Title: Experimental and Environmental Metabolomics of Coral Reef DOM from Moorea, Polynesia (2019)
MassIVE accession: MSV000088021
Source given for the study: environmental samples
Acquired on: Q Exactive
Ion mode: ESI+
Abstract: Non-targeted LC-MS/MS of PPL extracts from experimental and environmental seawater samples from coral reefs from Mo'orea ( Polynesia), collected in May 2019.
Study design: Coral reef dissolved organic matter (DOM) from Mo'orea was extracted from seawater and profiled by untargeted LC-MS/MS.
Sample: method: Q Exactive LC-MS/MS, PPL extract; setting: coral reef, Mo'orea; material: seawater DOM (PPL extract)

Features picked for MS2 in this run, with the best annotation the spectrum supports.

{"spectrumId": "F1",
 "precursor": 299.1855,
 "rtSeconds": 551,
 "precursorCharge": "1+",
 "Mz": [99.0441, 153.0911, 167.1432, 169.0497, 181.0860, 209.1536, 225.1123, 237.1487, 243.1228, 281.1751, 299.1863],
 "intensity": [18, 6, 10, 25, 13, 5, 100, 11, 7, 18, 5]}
The ion is C16H27O5+. Estimated probability 0.97.
Peak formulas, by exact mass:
  99.0441: C5H7O2+
  153.0911: C9H13O2+
  167.1432: C11H19O+
  169.0497: C8H9O4+
  181.0860: C10H13O3+
  209.1536: C13H21O2+
  225.1123: C12H17O4+
  237.1487: C14H21O3+
  243.1228: C12H19O5+
  281.1751: C16H25O4+
  299.1863: C16H27O5+ (precursor)

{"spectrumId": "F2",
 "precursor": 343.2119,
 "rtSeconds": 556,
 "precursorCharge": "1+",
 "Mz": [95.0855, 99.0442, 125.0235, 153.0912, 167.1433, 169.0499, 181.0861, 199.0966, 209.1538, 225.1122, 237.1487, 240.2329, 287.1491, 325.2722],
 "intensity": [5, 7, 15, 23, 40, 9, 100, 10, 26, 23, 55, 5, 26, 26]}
Ion C18H31O6+, likely [M+H]+ of C18H30O6; structure open. Estimated probability 0.90.
Peak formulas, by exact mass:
  95.0855: C7H11+
  99.0442: C5H7O2+
  125.0235: C6H5O3+
  153.0912: C9H13O2+
  167.1433: C11H19O+
  169.0499: C8H9O4+
  181.0861: C10H13O3+
  199.0966: C10H15O4+
  209.1538: C13H21O2+
  225.1122: C12H17O4+
  237.1487: C14H21O3+
  287.1491: C14H23O6+

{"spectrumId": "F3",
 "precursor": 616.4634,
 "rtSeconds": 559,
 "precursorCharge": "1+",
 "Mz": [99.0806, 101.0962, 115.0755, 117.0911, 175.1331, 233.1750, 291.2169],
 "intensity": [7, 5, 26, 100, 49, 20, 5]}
PPG (10), CC(O)COC(C)COC(C)COC(C)COC(C)COC(C)COC(C)COC(C)COC(C)COC(C)CO or a close isomer (C30H62O11, [M+NH4]+). Likely class: Organooxygen compounds. Estimated probability 0.95.
Peak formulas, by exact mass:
  99.0806: C6H11O+
  101.0962: C6H13O+
  115.0755: C6H11O2+
  117.0911: C6H13O2+
  175.1331: C9H19O3+
  233.1750: C12H25O4+
  291.2169: C15H31O5+
Candidates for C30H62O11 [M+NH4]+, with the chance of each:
  48% PPG (10), CC(O)COC(C)COC(C)COC(C)COC(C)COC(C)COC(C)COC(C)COC(C)COC(C)CO
  10% CC(O)COC(C)COC(C)COC(C)COC(C)COCC(C)OCC(C)OCC(C)OCC(C)OCC(C)O
  42% other

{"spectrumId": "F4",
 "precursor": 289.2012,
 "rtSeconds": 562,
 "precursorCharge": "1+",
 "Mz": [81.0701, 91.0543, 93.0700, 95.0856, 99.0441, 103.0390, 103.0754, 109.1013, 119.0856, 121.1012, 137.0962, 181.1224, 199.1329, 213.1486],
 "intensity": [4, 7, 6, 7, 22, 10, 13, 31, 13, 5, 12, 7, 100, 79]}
Ion C15H29O5+, likely [M+H]+ of C15H28O5; structure open. Estimated probability 0.94.
Peak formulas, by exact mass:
  81.0701: C6H9+
  91.0543: C7H7+
  93.0700: C7H9+
  95.0856: C7H11+
  99.0441: C5H7O2+
  103.0390: C4H7O3+
  103.0754: C5H11O2+
  109.1013: C8H13+
  119.0856: C9H11+
  121.1012: C9H13+
  137.0962: C9H13O+
  199.1329: C11H19O3+
  213.1486: C12H21O3+

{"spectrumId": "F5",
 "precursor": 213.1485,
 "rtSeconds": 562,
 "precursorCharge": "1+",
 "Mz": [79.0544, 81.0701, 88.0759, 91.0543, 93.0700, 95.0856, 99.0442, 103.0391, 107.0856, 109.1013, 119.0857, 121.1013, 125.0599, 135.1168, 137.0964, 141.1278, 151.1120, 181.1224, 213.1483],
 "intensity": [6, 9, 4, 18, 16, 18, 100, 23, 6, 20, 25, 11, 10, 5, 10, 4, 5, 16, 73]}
The ion is C12H21O3+. Estimated probability 1.00.
Peak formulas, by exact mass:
  79.0544: C6H7+
  81.0701: C6H9+
  91.0543: C7H7+
  93.0700: C7H9+
  95.0856: C7H11+
  99.0442: C5H7O2+
  103.0391: C4H7O3+
  107.0856: C8H11+
  109.1013: C8H13+
  119.0857: C9H11+
  121.1013: C9H13+
  125.0599: C7H9O2+
  135.1168: C10H15+
  137.0964: C9H13O+
  141.1278: C9H17O+
  151.1120: C10H15O+
  181.1224: C11H17O2+
  213.1483: C12H21O3+ (precursor)

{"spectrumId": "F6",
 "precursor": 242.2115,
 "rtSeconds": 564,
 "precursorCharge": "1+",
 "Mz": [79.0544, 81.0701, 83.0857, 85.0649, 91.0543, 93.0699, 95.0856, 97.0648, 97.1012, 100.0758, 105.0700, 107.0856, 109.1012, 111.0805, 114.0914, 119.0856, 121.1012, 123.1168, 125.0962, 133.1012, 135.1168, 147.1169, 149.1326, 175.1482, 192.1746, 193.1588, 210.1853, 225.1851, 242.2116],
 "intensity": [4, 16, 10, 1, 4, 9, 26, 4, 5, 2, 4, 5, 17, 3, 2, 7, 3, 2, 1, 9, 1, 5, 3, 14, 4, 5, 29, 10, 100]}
The ion is C14H28NO2+. Estimated probability 1.00.
Peak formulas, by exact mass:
  79.0544: C6H7+
  81.0701: C6H9+
  83.0857: C6H11+
  85.0649: C5H9O+
  91.0543: C7H7+
  93.0699: C7H9+
  95.0856: C7H11+
  97.0648: C6H9O+
  97.1012: C7H13+
  100.0758: C5H10NO+
  105.0700: C8H9+
  107.0856: C8H11+
  109.1012: C8H13+
  111.0805: C7H11O+
  114.0914: C6H12NO+
  119.0856: C9H11+
  121.1012: C9H13+
  123.1168: C9H15+
  125.0962: C8H13O+
  133.1012: C10H13+
  147.1169: C11H15+
  149.1326: C11H17+
  175.1482: C13H19+
  192.1746: C13H22N+
  193.1588: C13H21O+
  210.1853: C13H24NO+
  225.1851: C14H25O2+
  242.2116: C14H28NO2+ (precursor)

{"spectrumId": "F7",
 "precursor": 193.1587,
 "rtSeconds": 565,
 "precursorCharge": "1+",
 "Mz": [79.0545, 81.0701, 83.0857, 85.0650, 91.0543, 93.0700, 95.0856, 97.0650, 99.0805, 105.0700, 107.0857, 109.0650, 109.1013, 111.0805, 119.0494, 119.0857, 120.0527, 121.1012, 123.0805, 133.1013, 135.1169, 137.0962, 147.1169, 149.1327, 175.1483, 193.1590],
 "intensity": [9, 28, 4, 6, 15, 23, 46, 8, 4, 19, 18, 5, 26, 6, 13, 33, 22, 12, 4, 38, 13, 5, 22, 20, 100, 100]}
The ion is C13H21O+. May be an in-source fragment. Estimated probability 1.00.
Peak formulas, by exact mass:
  79.0545: C6H7+
  81.0701: C6H9+
  83.0857: C6H11+
  85.0650: C5H9O+
  91.0543: C7H7+
  93.0700: C7H9+
  95.0856: C7H11+
  97.0650: C6H9O+
  99.0805: C6H11O+
  105.0700: C8H9+
  107.0857: C8H11+
  109.0650: C7H9O+
  109.1013: C8H13+
  111.0805: C7H11O+
  119.0857: C9H11+
  121.1012: C9H13+
  123.0805: C8H11O+
  133.1013: C10H13+
  135.1169: C10H15+
  137.0962: C9H13O+
  147.1169: C11H15+
  149.1327: C11H17+
  175.1483: C13H19+
  193.1590: C13H21O+ (precursor)

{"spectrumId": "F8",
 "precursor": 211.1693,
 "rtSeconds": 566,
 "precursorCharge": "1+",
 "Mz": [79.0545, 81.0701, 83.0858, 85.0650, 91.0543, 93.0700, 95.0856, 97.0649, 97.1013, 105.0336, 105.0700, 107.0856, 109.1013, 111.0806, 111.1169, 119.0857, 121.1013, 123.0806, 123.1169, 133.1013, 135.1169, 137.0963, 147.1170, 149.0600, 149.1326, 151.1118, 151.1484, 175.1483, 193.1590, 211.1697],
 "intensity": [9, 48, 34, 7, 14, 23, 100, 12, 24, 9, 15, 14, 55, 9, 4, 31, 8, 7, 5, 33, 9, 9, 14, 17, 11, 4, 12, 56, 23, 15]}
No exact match. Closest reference: 3-hydroxylauric acid, CCCCCCCCCC(O)CC(=O)O ([M+H-H2O]+ 199.1693), shifted by +12.0000 (+C). (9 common, 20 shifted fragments) That gives C13H23O2+. The scaffold is a hypothesis.
Peak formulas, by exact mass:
  79.0545: C6H7+
  81.0701: C6H9+
  83.0858: C6H11+
  85.0650: C5H9O+
  91.0543: C7H7+
  93.0700: C7H9+
  95.0856: C7H11+
  97.0649: C6H9O+
  97.1013: C7H13+
  105.0700: C8H9+
  107.0856: C8H11+
  109.1013: C8H13+
  111.0806: C7H11O+
  111.1169: C8H15+
  121.1013: C9H13+
  123.0806: C8H11O+
  123.1169: C9H15+
  133.1013: C10H13+
  135.1169: C10H15+
  137.0963: C9H13O+
  147.1170: C11H15+
  149.1326: C11H17+
  151.1118: C10H15O+
  151.1484: C11H19+
  175.1483: C13H19+
  193.1590: C13H21O+
  211.1697: C13H23O2+ (precursor)

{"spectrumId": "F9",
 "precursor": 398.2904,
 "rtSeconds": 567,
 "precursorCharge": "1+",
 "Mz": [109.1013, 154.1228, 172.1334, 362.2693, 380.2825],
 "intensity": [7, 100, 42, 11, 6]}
Ion C22H40NO5+, likely [M+H]+ of C22H39NO5; structure open. Likely class: Fatty Acyls. Estimated probability 0.99.
Peak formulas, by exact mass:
  109.1013: C8H13+
  154.1228: C9H16NO+
  172.1334: C9H18NO2+
  362.2693: C22H36NO3+
Candidates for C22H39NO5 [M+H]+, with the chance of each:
  10% O=C(O)CCCCCCCCCCCC(=O)NCC1(CC(=O)O)CCCCC1 (in silico)
  90% other

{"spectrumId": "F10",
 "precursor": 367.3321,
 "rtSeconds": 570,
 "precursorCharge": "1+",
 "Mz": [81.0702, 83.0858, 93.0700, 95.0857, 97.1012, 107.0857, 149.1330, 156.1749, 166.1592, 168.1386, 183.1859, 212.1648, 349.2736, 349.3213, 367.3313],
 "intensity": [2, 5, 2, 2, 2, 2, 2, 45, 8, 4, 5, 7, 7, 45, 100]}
Ion C22H43N2O2+, likely [M+H]+ of C22H42N2O2; structure open. Estimated probability 0.88.
Peak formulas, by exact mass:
  81.0702: C6H9+
  83.0858: C6H11+
  93.0700: C7H9+
  95.0857: C7H11+
  97.1012: C7H13+
  107.0857: C8H11+
  149.1330: C11H17+
  156.1749: C10H22N+
  166.1592: C11H20N+
  168.1386: C10H18NO+
  183.1859: C11H23N2+
  212.1648: C12H22NO2+
  349.3213: C22H41N2O+
  367.3313: C22H43N2O2+ (precursor)
Candidates, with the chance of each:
  9% O=C1CCCCCCCCCCC(=O)NCCCCCCCCCCN1 as [M+H]+ (in silico)
  9% 1,13-diazacyclotetracosane-2,14-dione, O=C1CCCCCCCCCCNC(=O)CCCCCCCCCCN1 as [M+H]+
  3% 12-(10-aminodecylamino)-12-oxododecanoic acid, NCCCCCCCCCCNC(=O)CCCCCCCCCCC(=O)O as [M+H-H2O]+
  79% other

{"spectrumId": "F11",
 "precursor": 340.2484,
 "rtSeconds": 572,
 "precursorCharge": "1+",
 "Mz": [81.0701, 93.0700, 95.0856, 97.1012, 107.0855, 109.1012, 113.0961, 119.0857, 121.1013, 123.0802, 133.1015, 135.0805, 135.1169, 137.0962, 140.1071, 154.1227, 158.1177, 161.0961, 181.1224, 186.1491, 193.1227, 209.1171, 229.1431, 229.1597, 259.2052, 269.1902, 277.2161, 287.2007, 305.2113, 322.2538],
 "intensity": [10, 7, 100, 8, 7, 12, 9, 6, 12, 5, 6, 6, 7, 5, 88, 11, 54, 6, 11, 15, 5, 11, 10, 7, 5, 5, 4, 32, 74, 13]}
The ion is C19H34NO4+. Estimated probability 1.00.
Peak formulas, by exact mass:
  81.0701: C6H9+
  93.0700: C7H9+
  95.0856: C7H11+
  97.1012: C7H13+
  107.0855: C8H11+
  109.1012: C8H13+
  113.0961: C7H13O+
  119.0857: C9H11+
  121.1013: C9H13+
  123.0802: C8H11O+
  133.1015: C10H13+
  135.0805: C9H11O+
  135.1169: C10H15+
  137.0962: C9H13O+
  154.1227: C9H16NO+
  158.1177: C8H16NO2+
  161.0961: C11H13O+
  181.1224: C11H17O2+
  186.1491: C10H20NO2+
  193.1227: C12H17O2+
  209.1171: C12H17O3+
  229.1431: C12H21O4+
  229.1597: C16H21O+
  259.2052: C18H27O+
  269.1902: C19H25O+
  277.2161: C18H29O2+
  287.2007: C19H27O2+
  305.2113: C19H29O3+

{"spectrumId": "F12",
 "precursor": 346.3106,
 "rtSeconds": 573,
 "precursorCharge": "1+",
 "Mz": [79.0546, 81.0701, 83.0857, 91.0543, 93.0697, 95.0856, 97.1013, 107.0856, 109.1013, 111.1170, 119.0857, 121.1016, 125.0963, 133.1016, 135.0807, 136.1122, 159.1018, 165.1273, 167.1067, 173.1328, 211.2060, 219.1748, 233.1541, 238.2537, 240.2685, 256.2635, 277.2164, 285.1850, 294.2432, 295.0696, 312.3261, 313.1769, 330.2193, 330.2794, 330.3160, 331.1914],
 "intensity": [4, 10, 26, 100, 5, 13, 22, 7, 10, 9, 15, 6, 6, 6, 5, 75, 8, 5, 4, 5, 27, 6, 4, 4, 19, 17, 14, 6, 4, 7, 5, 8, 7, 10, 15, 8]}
Ion C23H40NO+, likely [M+H]+ of C23H39NO; structure open. Estimated probability 0.94.
Peak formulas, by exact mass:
  79.0546: C6H7+
  81.0701: C6H9+
  83.0857: C6H11+
  91.0543: C7H7+
  93.0697: C7H9+
  95.0856: C7H11+
  97.1013: C7H13+
  107.0856: C8H11+
  109.1013: C8H13+
  111.1170: C8H15+
  119.0857: C9H11+
  121.1016: C9H13+
  125.0963: C8H13O+
  133.1016: C10H13+
  135.0807: C9H11O+
  136.1122: C9H14N+
  165.1273: C11H17O+
  173.1328: C13H17+
  211.2060: C14H27O+
  219.1748: C15H23O+
  238.2537: C16H32N+
  240.2685: C16H34N+
  256.2635: C16H34NO+
  330.2794: C22H36NO+
Candidates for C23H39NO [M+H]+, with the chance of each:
  12% CCCCCCCCCCCCCC(=O)NCCCc1ccccc1 (in silico)
  3% N-(2-phenylpropyl)tetradecanamide, CCCCCCCCCCCCCC(=O)NCC(C)c1ccccc1
  85% other

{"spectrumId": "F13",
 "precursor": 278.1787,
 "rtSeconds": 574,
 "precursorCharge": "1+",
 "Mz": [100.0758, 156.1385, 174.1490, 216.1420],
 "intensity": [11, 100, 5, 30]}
Ion C13H28NO3S+, likely [M+H]+ of C13H27NO3S; structure open. Estimated probability 0.74.
Peak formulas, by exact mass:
  100.0758: C5H10NO+
  156.1385: C9H18NO+
  174.1490: C9H20NO2+
  216.1420: C11H22NOS+
Candidates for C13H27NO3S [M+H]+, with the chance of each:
  12% CCCCN(CCCC)C(=O)SCCOCCO (in silico)
  88% other

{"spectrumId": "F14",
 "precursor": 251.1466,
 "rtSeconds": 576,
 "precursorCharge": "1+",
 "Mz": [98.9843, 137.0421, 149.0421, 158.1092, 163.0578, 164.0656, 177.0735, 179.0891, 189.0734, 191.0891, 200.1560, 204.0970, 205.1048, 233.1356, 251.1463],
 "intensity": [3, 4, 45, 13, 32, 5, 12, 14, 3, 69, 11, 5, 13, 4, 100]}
The ion is C15H23OS+. Estimated probability 0.91.
Peak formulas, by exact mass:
  137.0421: C8H9S+
  149.0421: C9H9S+
  158.1092: C12H14+•
  163.0578: C10H11S+
  177.0735: C11H13S+
  179.0891: C11H15S+
  189.0734: C12H13S+
  191.0891: C12H15S+
  200.1560: C15H20+•
  205.1048: C13H17S+
  233.1356: C15H21S+
  251.1463: C15H23OS+ (precursor)

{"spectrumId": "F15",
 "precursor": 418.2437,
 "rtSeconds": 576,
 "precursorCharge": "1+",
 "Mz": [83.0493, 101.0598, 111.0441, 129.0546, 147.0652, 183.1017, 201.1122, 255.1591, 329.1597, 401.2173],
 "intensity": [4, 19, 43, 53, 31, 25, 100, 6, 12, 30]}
Tentative: (AA-BD)2 cylic (C20H32O8, [M+NH4]+), O=C1CCCCC(=O)OCCCCOC(=O)CCCCC(=O)OCCCCO1, or a close isomer.
Peak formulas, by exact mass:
  83.0493: C5H7O+
  101.0598: C5H9O2+
  111.0441: C6H7O2+
  129.0546: C6H9O3+
  147.0652: C6H11O4+
  183.1017: C10H15O3+
  201.1122: C10H17O4+
  255.1591: C14H23O4+
  401.2173: C20H33O8+

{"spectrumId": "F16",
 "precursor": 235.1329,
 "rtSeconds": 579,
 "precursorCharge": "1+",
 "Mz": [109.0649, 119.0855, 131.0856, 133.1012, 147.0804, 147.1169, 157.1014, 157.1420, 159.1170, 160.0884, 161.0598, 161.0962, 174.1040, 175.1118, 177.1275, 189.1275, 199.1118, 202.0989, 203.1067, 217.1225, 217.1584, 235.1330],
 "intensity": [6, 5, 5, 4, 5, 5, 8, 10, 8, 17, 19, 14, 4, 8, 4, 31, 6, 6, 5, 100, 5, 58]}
Ion C14H19O3+, likely [M+H]+ of C14H18O3; structure open. Estimated probability 0.88.
Peak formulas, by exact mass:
  109.0649: C7H9O+
  119.0855: C9H11+
  131.0856: C10H11+
  133.1012: C10H13+
  147.0804: C10H11O+
  147.1169: C11H15+
  157.1014: C12H13+
  159.1170: C12H15+
  160.0884: C11H12O+•
  161.0598: C10H9O2+
  161.0962: C11H13O+
  175.1118: C12H15O+
  177.1275: C12H17O+
  189.1275: C13H17O+
  199.1118: C14H15O+
  203.1067: C13H15O2+
  217.1225: C14H17O2+
  235.1330: C14H19O3+ (precursor)

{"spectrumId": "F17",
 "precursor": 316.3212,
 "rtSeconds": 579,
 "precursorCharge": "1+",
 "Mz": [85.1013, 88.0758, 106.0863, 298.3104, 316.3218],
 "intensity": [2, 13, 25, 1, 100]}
The ion is C19H42NO2+. Estimated probability 1.00.
Peak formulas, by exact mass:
  85.1013: C6H13+
  298.3104: C19H40NO+
  316.3218: C19H42NO2+ (precursor)

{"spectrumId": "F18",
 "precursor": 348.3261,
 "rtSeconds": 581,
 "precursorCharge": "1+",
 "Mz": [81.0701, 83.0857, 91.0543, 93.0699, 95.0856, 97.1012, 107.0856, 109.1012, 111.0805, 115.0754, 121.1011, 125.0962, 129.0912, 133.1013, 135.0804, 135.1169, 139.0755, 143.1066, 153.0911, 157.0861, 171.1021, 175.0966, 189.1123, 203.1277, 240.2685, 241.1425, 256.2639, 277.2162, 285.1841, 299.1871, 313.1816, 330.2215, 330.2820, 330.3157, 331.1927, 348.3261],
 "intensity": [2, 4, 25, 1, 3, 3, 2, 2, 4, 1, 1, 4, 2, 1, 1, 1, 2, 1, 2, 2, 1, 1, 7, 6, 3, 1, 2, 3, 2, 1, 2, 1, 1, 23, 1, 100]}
The ion is C23H42NO+. Estimated probability 0.99.
Peak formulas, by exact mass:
  81.0701: C6H9+
  83.0857: C6H11+
  91.0543: C7H7+
  93.0699: C7H9+
  95.0856: C7H11+
  97.1012: C7H13+
  107.0856: C8H11+
  109.1012: C8H13+
  111.0805: C7H11O+
  121.1011: C9H13+
  125.0962: C8H13O+
  133.1013: C10H13+
  135.0804: C9H11O+
  135.1169: C10H15+
  240.2685: C16H34N+
  256.2639: C16H34NO+
  330.3157: C23H40N+
  348.3261: C23H42NO+ (precursor)
